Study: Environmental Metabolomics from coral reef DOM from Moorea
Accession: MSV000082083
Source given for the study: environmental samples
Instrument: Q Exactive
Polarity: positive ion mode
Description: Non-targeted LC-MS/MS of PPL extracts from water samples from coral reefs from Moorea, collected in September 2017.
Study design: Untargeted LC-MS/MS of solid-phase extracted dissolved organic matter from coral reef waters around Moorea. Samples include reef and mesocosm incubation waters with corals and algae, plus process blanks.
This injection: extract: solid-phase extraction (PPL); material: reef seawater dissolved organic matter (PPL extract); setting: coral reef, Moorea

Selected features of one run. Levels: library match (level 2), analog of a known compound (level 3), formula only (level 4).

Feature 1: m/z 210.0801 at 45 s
strong (>30%): 89.0599 [C4H9O2+] 121.0320 [C4H9O2S+ (C3H7NO2 lost)] 186.9587 193.0533 [C7H13O4S+ (NH3 lost)] 204.9694
medium (5-30%): 85.0286 [C4H5O2+] 97.0286 [C5H5O2+] 103.0214 [C4H7OS+] 120.9270 138.9377 146.0302 156.9481 168.9478 210.0783 [C7H16NO4S+ precursor]
Interpretation: The ion is C7H16NO4S+. Likely class: Carboxylic acids and derivatives.

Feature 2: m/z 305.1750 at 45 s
strong (>30%): 129.0185 [C5H5O4+] 185.0814 [C9H13O4+]
medium (5-30%): 139.0031 145.1015 [C11H13+] 157.0134 185.1330 [C14H17+] 193.9972 209.1325 [C16H17+ (C2H8O4 lost)] 213.1283 [C15H17O+ (C3H8O3 lost)] 227.1438 [C16H19O+ (C2H6O3 lost)] 245.1548 [C16H21O2+ (C2H4O2 lost)] 255.1384 [C17H19O2+ (CH6O2 lost)] 273.1487 [C17H21O3+ (CH4O lost)] 287.1644 [C18H23O3+ (H2O lost)]
Interpretation: The ion is C18H25O4+. This ion alone may not settle the call.

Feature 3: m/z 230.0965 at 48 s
strong (>30%): 127.0327 [C5H7N2S+] 186.1063 [C8H16N3S+ (CO2 lost)]
medium (5-30%): 130.1228 230.0967 [C9H16N3O2S+ precursor]
weak (<5%): 84.9599 86.0060 [C3H4NS+] 100.0219 [C4H6NS+] 171.0230 [C6H7N2O2S+ (C3H9N lost)] 198.0775 224.9334
Interpretation: Neutral formula C9H15N3O2S ([M+H]+); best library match Ergothioneine, SMILES C[N+](C)(C)C(Cc1c[nH]c(=S)[nH]1)C(=O)[O-]. Compound class: Organic acids and derivatives > Carboxylic acids and derivatives.

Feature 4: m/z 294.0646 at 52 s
strong (>30%): 120.0116 [C3H6NO2S+] 122.0272 [C3H8NO2S+] 127.0392 [C6H7O3+] 143.0342 [C6H7O4+] 155.0342 [C7H7O4+] 173.0448 [C7H9O5+] 212.0381 [C9H10NO3S+ (CH6O4 lost)] 230.0487 [C9H12NO4S+ (CH2O2 + H2O lost)]
medium (5-30%): 99.0442 [C5H7O2+] 111.0443 [C6H7O2+] 117.0184 [C4H5O4+] 129.0549 [C6H9O3+] 277.0379 [C10H13O7S+ (NH3 lost)] 294.0639 [C10H16NO7S+ precursor]
Interpretation: Likely formula C10H15NO7S ([M+H]+, ion C10H16NO7S+). Likely class: Carboxylic acids and derivatives.

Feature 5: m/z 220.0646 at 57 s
strong (>30%): 160.0430 [C6H10NO2S+ (C2H4O2 lost)] 174.0587 [C7H12NO2S+ (CH2O2 lost)] 220.0642 [C8H14NO4S+ precursor]
medium (5-30%): 85.0287 [C4H5O2+] 88.0217 [C3H6NS+] 111.0442 [C6H7O2+] 114.0374 [C5H8NS+] 128.0708 [C6H10NO2+ (C2H4O2S lost)] 170.0815 [C8H12NO3+ (H2OS lost)] 188.0914 [C8H14NO4+ (S lost)]
weak (<5%): 83.0494 110.0602 126.0552 [C6H8NO2+ (C2H6O2S lost)] 146.0636
Interpretation: Likely formula C8H13NO4S ([M+H]+, ion C8H14NO4S+). Likely class: Carboxylic acids and derivatives.
Chance of each structure for C8H13NO4S [M+H]+: COC(=O)C(C)N1CSCC1C(=O)O (in silico), p=16%; other, p=84%

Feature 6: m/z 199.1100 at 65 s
strong (>30%): 122.0603 [C7H8NO+ (C2H7NO2 lost)] 164.0709 [C9H10NO2+ (H2O + NH3 lost)] 181.0977 [C9H13N2O2+ (H2O lost)] 182.0815 [C9H12NO3+ (NH3 lost)] 199.1079 [C9H15N2O3+ precursor]
medium (5-30%): 110.0602 [C6H8NO+ (C3H7NO2 lost)] 136.0760 [C8H10NO+ (CH5NO2 lost)] 139.0503 [C6H7N2O2+ (C3H8O lost)] 139.0753 [C8H11O2+ (CH4N2O lost)] 140.0709 [C7H10NO2+ (C2H5NO lost)] 153.1022 [C8H13N2O+ (CH2O2 lost)] 154.0867 [C8H12NO2+ (CH3NO lost)] 157.0974 [C7H13N2O2+ (C2H2O lost)] 181.0624
Interpretation: The ion is C9H15N2O3+.

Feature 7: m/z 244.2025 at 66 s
strong (>30%): 114.0916 [C6H12NO+] 227.1759 [C12H23N2O2+ (NH3 lost)] 244.2025 [C12H26N3O2+ precursor]
medium (5-30%): 84.0810 [C5H10N+] 96.0811 [C6H10N+] 100.1122 [C6H14N+] 131.1181 [C6H15N2O+]
weak (<5%): 86.0967 [C5H12N+] 122.0272 123.0442 [C7H7O2+] 128.0707 [C6H10NO2+] 145.0504 171.0213 209.1657 [C12H21N2O+ (H2O + NH3 lost)]
Interpretation: The ion is C12H26N3O2+.

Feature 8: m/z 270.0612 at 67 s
strong (>30%): 224.0560 [C10H10NO5+ (CH2O2 lost)]
medium (5-30%): 102.9673 134.0603 [C8H8NO+] 178.0502 [C9H8NO3+ (C2H4O4 lost)] 180.0659 [C9H10NO3+ (C2H2O4 lost)] 180.9992 270.0629 [C11H12NO7+ precursor]
weak (<5%): 124.0396 126.0915 150.0553 [C8H8NO2+] 155.0341 162.9885 169.0977 206.0453
Interpretation: Likely formula C11H11NO7 ([M+H]+, ion C11H12NO7+).

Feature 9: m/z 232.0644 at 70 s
strong (>30%): 232.0644 [C9H14NO4S+ precursor]
medium (5-30%): 84.0447 [C4H6NO+] 96.0446 [C5H6NO+] 111.0443 [C6H7O2+] 126.0553 [C6H8NO2+] 128.0167 [C5H6NOS+] 128.0709 [C6H10NO2+] 140.0708 [C7H10NO2+ (C2H4O2S lost)] 154.0324 [C7H8NOS+ (C2H6O3 lost)] 158.0815 [C7H12NO3+ (C2H2OS lost)] 186.0588 [C8H12NO2S+ (CH2O2 lost)] 200.0379 [C8H10NO3S+ (CH4O lost)]
weak (<5%): 126.0377 [C6H8NS+] 182.0814 [C9H12NO3+ (H2OS lost)]
Interpretation: Ion formula probably C9H14NO4S+.

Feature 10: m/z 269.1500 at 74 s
strong (>30%): 269.1500 [C13H21N2O4+ precursor]
medium (5-30%): 150.0189 192.0657 [C10H10NO3+ (C3H11NO lost)] 210.0761 [C10H12NO4+ (C3H9N lost)] 251.1398 [C13H19N2O3+ (H2O lost)]
weak (<5%): 84.0810 [C5H10N+] 107.0493 [C7H7O+] 156.0290 [C6H6NO4+] 163.0756 [C10H11O2+] 177.0905 [C11H13O2+ (C2H8N2O2 lost)] 191.1058 195.1155 205.0857 [C12H13O3+ (CH8N2O lost)] 219.1385
Interpretation: Level 4: C13H20N2O4 | [M+H]+.

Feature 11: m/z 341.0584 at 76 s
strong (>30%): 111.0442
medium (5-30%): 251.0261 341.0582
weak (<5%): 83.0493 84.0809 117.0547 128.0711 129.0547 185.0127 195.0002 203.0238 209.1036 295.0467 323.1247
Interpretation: Not annotated.

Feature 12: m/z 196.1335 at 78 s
strong (>30%): 196.1335 [C11H18NO2+ precursor]
medium (5-30%): 87.0443 [C4H7O2+] 128.0708 [C6H10NO2+ (C5H8 lost)]
weak (<5%): 89.0598 114.0554 [C5H8NO2+ (C6H10 lost)] 129.0548 135.0444 136.0758 [C8H10NO+ (C3H8O lost)] 150.0915 [C9H12NO+ (C2H6O lost)] 150.1280 [C10H16N+ (CH2O2 lost)] 164.0705 168.0650 178.0847 178.1060
Interpretation: The ion is C11H18NO2+.

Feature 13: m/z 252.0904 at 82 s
strong (>30%): 132.0115 [C4H6NO2S+] 188.0378 [C7H10NO3S+ (C2H8O2 lost)]
medium (5-30%): 86.0061 [C3H4NS+] 88.0394 [C3H6NO2+] 98.9901 [C4H3OS+] 99.0441 [C5H7O2+] 101.0598 [C5H9O2+] 115.0213 [C5H7OS+] 131.0162 [C5H7O2S+] 163.0425 [C6H11O3S+ (C3H7NO2 lost)] 220.0643 [C8H14NO4S+ (CH4O lost)]
weak (<5%): 77.0058 [C2H5OS+] 160.0429 [C6H10NO2S+ (C3H8O3 lost)] 234.1121
Interpretation: Likely formula C9H17NO5S ([M+H]+, ion C9H18NO5S+). Likely class: Carboxylic acids and derivatives.

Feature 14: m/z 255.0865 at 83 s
strong (>30%): 129.0547 [C6H9O3+] 237.0758 [C12H13O5+ (H2O lost)]
medium (5-30%): 111.0442 [C6H7O2+] 125.0599 [C7H9O2+] 167.0705 [C9H11O3+ (C3H4O3 lost)] 195.0648 [C10H11O4+ (C2H4O2 lost)] 209.0807 [C11H13O4+ (CH2O2 lost)] 223.0603 [C11H11O5+ (CH4O lost)] 240.1470
weak (<5%): 93.0336 [C6H5O+] 99.0441 [C5H7O2+] 127.0390 181.0855 195.1139
Interpretation: Likely formula C12H14O6 ([M+H]+, ion C12H15O6+).

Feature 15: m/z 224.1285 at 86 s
strong (>30%): 107.0493 [C7H7O+] 118.0864 [C5H12NO2+]
medium (5-30%): 127.0391 [C6H7O3+ (C6H11N lost)] 157.0498 175.0604 200.9848 224.1312
weak (<5%): 95.0127 103.0392 104.9635 132.0809 164.0706 178.0856 218.9956
Interpretation: The ion is C12H18NO3+.

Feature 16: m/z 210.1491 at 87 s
strong (>30%): 210.1491 [C12H20NO2+ precursor]
medium (5-30%): 79.0545 [C6H7+] 85.0286 [C4H5O2+] 105.0700 [C8H9+] 107.0857 [C8H11+] 143.0341 151.0756 [C9H11O2+ (C3H9N lost)]
weak (<5%): 87.0443 [C4H7O2+] 91.0543 [C7H7+] 107.0493 [C7H7O+] 111.0078 164.0708 164.1066 [C10H14NO+ (C2H6O lost)] 192.1013
Interpretation: The ion is C12H20NO2+.

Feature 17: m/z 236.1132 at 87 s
strong (>30%): 107.0493 [C7H7O+] 130.0864 159.0655 [C7H11O4+ (C2H7NO2 lost)]
medium (5-30%): 84.0810 218.1190
weak (<5%): 86.0602 88.0757 117.0547 126.0553 138.0549 146.0817 168.1023 190.9572 204.1236
Interpretation: The ion is C9H18NO6+.

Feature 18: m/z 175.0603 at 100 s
strong (>30%): 95.0128 [C5H3O2+ (C2H8O3 lost)] 127.0391 [C6H7O3+ (CH4O2 lost)]
medium (5-30%): 85.0286 [C4H5O2+ (C3H6O3 lost)] 87.0442 [C4H7O2+ (C3H4O3 lost)] 97.0285 [C5H5O2+ (C2H6O3 lost)] 103.0391 [C4H7O3+ (C3H4O2 lost)] 113.0234 [C5H5O3+ (C2H6O2 lost)] 125.0235 [C6H5O3+ (CH6O2 lost)]
weak (<5%): 88.0217 115.0391 130.0322 143.0340 145.0396 158.0602
Interpretation: The ion is C7H11O5+.

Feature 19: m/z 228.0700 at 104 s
strong (>30%): 107.0493 [C7H7O+] 122.0272 [C3H8NO2S+]
weak (<5%): 76.0218 100.1123 105.0006 116.0707 136.0755 168.0652 168.1382 182.0808 184.1447 196.0603 210.0775 228.0668 [C10H14NO3S+ precursor]
Interpretation: Likely formula C10H13NO3S ([M+H]+, ion C10H14NO3S+). Likely class: Carboxylic acids and derivatives.
Chance of each structure for C10H13NO3S [M+H]+: 2-[(2-hydroxyphenyl)methylamino]-3-sulfanylpropanoic acid, O=C(O)C(CS)NCc1ccccc1O, p=23%; other, p=77%

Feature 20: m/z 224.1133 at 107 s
strong (>30%): 127.0391 [C6H7O3+ (C2H11NO3 lost)] 175.0603 [C7H11O5+ (CH7NO lost)]
medium (5-30%): 95.0128 [C5H3O2+] 103.0391 [C4H7O3+] 157.0499 [C7H9O4+ (CH9NO2 lost)]
weak (<5%): 87.0442 97.0285 107.0493 113.0234 121.0893 125.0235 143.0340 192.1013 206.0810
Interpretation: Likely formula C8H14O6 ([M+NH4]+, ion C8H18NO6+).

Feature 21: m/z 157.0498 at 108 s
strong (>30%): 95.0128 [C5H3O2+ (C2H6O2 lost)] 125.0234 [C6H5O3+ (CH4O lost)] 127.0390 [C6H7O3+ (CH2O lost)] 157.0498 [C7H9O4+ precursor]
medium (5-30%): 81.0337 [C5H5O+ (C2H4O3 lost)] 87.0442 [C4H7O2+ (C3H2O2 lost)] 97.0285 [C5H5O2+ (C2H4O2 lost)]
weak (<5%): 83.0494 97.0648 111.0078 111.0441 139.0026 139.0391
Interpretation: The ion is C7H9O4+. Possibly an in-source product of 20.

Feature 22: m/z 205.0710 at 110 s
strong (>30%): 143.0341 [C6H7O4+ (C2H6O2 lost)] 155.0341 [C7H7O4+ (CH6O2 lost)]
medium (5-30%): 85.0286 [C4H5O2+] 99.0441 [C5H7O2+] 101.0235 [C4H5O3+] 102.0550 129.0548 [C6H9O3+ (C2H4O3 lost)] 132.0683 132.0808 173.0447 [C7H9O5+ (CH4O lost)] 187.0883 188.1073
weak (<5%): 101.0598 149.1078
Interpretation: The ion is C8H13O6+.

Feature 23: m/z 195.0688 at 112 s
strong (>30%): 89.0234 [C3H5O3+] 131.0704 [C6H11O3+ (CH4OS lost)]
medium (5-30%): 75.0443 [C3H7O2+] 103.0390 [C4H7O3+ (C3H8OS lost)] 135.0475 [C5H11O2S+ (C2H4O2 lost)] 163.0424 [C6H11O3S+ (CH4O lost)]
weak (<5%): 89.0598 121.0496 167.0818 178.1225 195.0679 [C7H15O4S+ precursor]
Interpretation: Likely formula C7H14O4S ([M+H]+, ion C7H15O4S+).

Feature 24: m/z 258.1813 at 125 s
strong (>30%): 114.0915 [C6H12NO+] 241.1549 [C12H21N2O3+ (NH3 lost)]
medium (5-30%): 84.0810 [C5H10N+] 96.0809 [C6H10N+] 100.0758 [C5H10NO+] 111.0441 [C6H7O2+] 128.0707 [C6H10NO2+] 131.1180 [C6H15N2O+] 152.0568 206.1179 224.1283 258.1777
weak (<5%): 86.0966 107.0493 [C7H7O+]
Interpretation: Likely formula C12H23N3O3 ([M+H]+, ion C12H24N3O3+). Likely class: Fatty Acyls.
Chance of each structure for C12H23N3O3 [M+H]+: NC(=O)CCCCCNC(=O)CCCCC(N)=O (in silico), p=18%; other, p=82%

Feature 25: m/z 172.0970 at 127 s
strong (>30%): 96.0445 [C5H6NO+ (C3H8O2 lost)] 113.0598 [C6H9O2+ (C2H5NO lost)] 172.0971 [C8H14NO3+ precursor]
medium (5-30%): 85.0650 [C5H9O+ (C3H5NO2 lost)] 95.0492 [C6H7O+ (C2H7NO2 lost)] 98.0602 [C5H8NO+ (C3H6O2 lost)] 110.0602 [C6H8NO+ (C2H6O2 lost)] 112.0758 [C6H10NO+ (C2H4O2 lost)] 116.0708 [C5H10NO2+ (C3H4O lost)] 130.0864 [C6H12NO2+ (C2H2O lost)] 140.1070 154.0864 [C8H12NO2+ (H2O lost)] 155.0342
weak (<5%): 83.0494 [C5H7O+ (C3H7NO2 lost)]
Interpretation: The ion is C8H14NO3+.

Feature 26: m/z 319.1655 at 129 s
strong (>30%): 107.0493 [C7H7O+] 213.1237 [C10H17N2O3+] 319.1649 [C17H23N2O4+ precursor]
medium (5-30%): 116.0707 [C5H10NO2+] 129.0183 [C5H5O4+] 176.1072 [C11H14NO+] 185.0812 [C9H13O4+]
weak (<5%): 84.0809 143.0341 170.0815 180.1020
Interpretation: Likely formula C17H22N2O4 ([M+H]+, ion C17H23N2O4+).

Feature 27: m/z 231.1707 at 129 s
strong (>30%): 86.0966 [C5H12N+] 114.0915 [C6H12NO+] 213.1601 [C11H21N2O2+ (H2O lost)]
medium (5-30%): 84.0809 [C5H10N+] 129.0185 131.1181 [C6H15N2O+] 214.1441 [C11H20NO3+ (NH3 lost)] 231.1713 [C11H23N2O3+ precursor]
weak (<5%): 83.0493 101.0599 116.0708 [C5H10NO2+] 118.0865 129.1025 157.1011
Interpretation: Likely formula C11H22N2O3 ([M+H]+, ion C11H23N2O3+).

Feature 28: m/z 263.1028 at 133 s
strong (>30%): 206.0451 [C10H8NO4+ (C3H7N lost)] 263.1032 [C13H15N2O4+ precursor]
medium (5-30%): 84.0810 [C5H10N+] 129.0184 [C5H5O4+] 143.0343 [C6H7O4+] 162.0550 [C9H8NO2+] 178.0501 [C9H8NO3+ (C4H7NO lost)] 185.0811 [C9H13O4+ (C4H2N2 lost)] 219.1137 [C12H15N2O2+ (CO2 lost)] 245.0927 [C13H13N2O3+ (H2O lost)] 245.1285 246.0755 [C13H12NO4+ (NH3 lost)]
weak (<5%): 175.0873 [C10H11N2O+ (C3H4O3 lost)] 177.1026 [C10H13N2O+ (C3H2O3 lost)]
Interpretation: The ion is C13H15N2O4+.

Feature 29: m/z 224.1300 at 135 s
strong (>30%): 91.0543 [C7H7+] 165.0549 [C9H9O3+ (C3H9N lost)] 224.1289 [C12H18NO3+ precursor]
medium (5-30%): 101.0598 [C5H9O2+] 107.0493 [C7H7O+] 127.0391 [C6H7O3+ (C6H11N lost)] 132.1021 [C6H14NO2+ (C6H4O lost)] 147.0445 [C9H7O2+ (C3H11NO lost)] 160.1122 [C11H14N+ (CH2O2 + H2O lost)] 165.1023 178.1226 [C11H16NO+ (CH2O2 lost)] 181.1451 206.0798 206.1165
Interpretation: The ion is C12H18NO3+.

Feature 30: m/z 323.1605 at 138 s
strong (>30%): 107.0492 [C7H7O+] 116.0707 [C5H10NO2+] 217.1187 [C9H17N2O4+] 323.1610 [C16H23N2O5+ precursor]
medium (5-30%): 84.0811 [C5H10N+] 86.0966 [C5H12N+] 199.1081 [C9H15N2O3+] 227.1432 245.1536 255.1381 273.0879 273.1487 291.0970 305.1128
Interpretation: Likely formula C16H22N2O5 ([M+H]+, ion C16H23N2O5+).

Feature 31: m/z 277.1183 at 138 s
strong (>30%): 107.0493 [C7H7O+] 111.0554 [C5H7N2O+] 171.0767 [C7H11N2O3+] 231.1133 [C13H15N2O2+ (CH2O2 lost)] 259.1083 [C14H15N2O3+ (H2O lost)] 277.1190 [C14H17N2O4+ precursor]
medium (5-30%): 84.0810 [C5H10N+] 129.0184 [C5H5O4+] 143.0342 [C6H7O4+] 152.0706 [C8H10NO2+] 185.0821 213.1233 215.1189 [C13H15N2O+ (CH2O3 lost)] 231.0779
Interpretation: The ion is C14H17N2O4+.

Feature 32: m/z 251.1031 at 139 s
strong (>30%): 146.0602 [C9H8NO+]
medium (5-30%): 88.0395 [C3H6NO2+] 233.1303 251.1019 [C12H15N2O4+ precursor]
weak (<5%): 84.0810 86.0967 107.0493 129.1021 173.1331 215.0826 [C12H11N2O2+ (2 H2O lost)] 215.1187 219.1389 233.0952 234.1114
Interpretation: Likely formula C12H14N2O4 ([M+H]+, ion C12H15N2O4+).
Chance of each structure for C12H14N2O4 [M+H]+: COC(=O)C(N)CC1(O)C(=O)Nc2ccccc21 (in silico), p=10%; other, p=90%

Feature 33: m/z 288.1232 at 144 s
strong (>30%): 107.0493 [C7H7O+] 136.0759 [C8H10NO+] 165.0549 [C9H9O3+] 182.0815 [C9H12NO3+]
medium (5-30%): 84.0810 [C5H10N+] 119.0494 [C8H7O+] 123.0442 [C7H7O2+] 147.0443 [C9H7O2+] 161.0600 [C10H9O2+]
weak (<5%): 86.0966 [C5H12N+] 129.1025 133.0651 203.0709 288.1241 [C16H18NO4+ precursor]
Interpretation: Likely formula C16H17NO4 ([M+H]+, ion C16H18NO4+). Likely class: Carboxylic acids and derivatives.
